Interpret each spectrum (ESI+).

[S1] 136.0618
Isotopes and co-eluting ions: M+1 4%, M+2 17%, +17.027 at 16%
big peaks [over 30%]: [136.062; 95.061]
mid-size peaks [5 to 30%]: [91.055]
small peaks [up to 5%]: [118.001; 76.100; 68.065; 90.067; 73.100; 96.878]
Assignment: No confident match or formula. Retention time: 18.4 min. CE 35.

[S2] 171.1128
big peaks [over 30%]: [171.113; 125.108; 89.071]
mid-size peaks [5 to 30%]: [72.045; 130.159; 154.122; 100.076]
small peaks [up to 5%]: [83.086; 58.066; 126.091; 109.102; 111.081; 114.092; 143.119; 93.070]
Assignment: Composition C8H15N2O2+; not identified further. Estimated probability 0.99. Retention time: 18.5 min. CE 35.
Candidates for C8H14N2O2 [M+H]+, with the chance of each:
- 2-methyl-5-propan-2-yl-2,5-dihydropyrazine-3,6-diol, CC1N=C(O)C(C(C)C)N=C1O, p=10%
- 1,5-diazecane-2,6-dione, O=C1CCCCNC(=O)CCN1, p=5%
- other, p=85%
Peak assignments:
- 171.113 precursor
- 126.091 C7H12NO+
- 125.108 C7H13N2+
- 114.092 C6H12NO+
- 111.081 C7H11O+
- 100.076 C5H10NO+
- 89.071 C3H9N2O+
- 83.086 C6H11+
- 72.045 C3H6NO+
- 58.066 C3H8N+

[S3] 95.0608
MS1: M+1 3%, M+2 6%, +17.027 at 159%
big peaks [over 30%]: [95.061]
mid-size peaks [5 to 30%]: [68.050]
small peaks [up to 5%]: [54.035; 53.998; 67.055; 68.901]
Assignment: Ion C5H7N2+, likely [M+H]+ of C5H6N2; structure open. Estimated probability 0.90. Retention time: 18.5 min. CE 35.
Candidates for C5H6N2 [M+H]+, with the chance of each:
- Glutaronitrile, N#CCCCC#N, p=15%
- 2-methylpyrazine, Cc1cnccn1, p=7%
- other, p=78%
Peak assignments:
- 95.061 precursor
- 68.050 C4H6N+
- 54.035 C3H4N+

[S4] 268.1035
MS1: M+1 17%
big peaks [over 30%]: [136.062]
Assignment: Composition C10H14N5O4+; not identified further. Estimated probability 0.92. Retention time: 18.5 min. CE 35.
Candidates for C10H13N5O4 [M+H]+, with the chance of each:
- Adenosine, Nc1ncnc2c1ncn2C1OC(CO)C(O)C1O, p=27%
- 2-(hydroxymethyl)-5-(2-imino-1H-purin-9-yl)oxolane-3,4-diol, N=c1nc2c(c[nH]1)ncn2C1OC(CO)C(O)C1O, p=5%
- 2-(6-aminopurin-9-yl)-5-methoxyoxolane-3,4-diol, COC1OC(n2cnc3c(N)ncnc32)C(O)C1O, p=4%
- Nc1nncc2c1ncn2C1OC(CO)C(O)C1O, p=4%
- other, p=60%
Peak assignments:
- 136.062 C5H6N5+

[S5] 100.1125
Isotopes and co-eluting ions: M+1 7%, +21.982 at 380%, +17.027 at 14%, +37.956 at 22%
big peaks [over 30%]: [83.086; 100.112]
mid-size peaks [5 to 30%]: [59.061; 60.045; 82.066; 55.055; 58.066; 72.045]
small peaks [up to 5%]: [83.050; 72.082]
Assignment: Composition C6H14N+; not identified further. Likely class: Organonitrogen compounds. Estimated probability 1.00. Retention time: 18.6 min. CE 35.
Peak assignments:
- 100.112 precursor
- 83.086 C6H11+
- 72.082 C4H10N+
- 58.066 C3H8N+
- 55.055 C4H7+
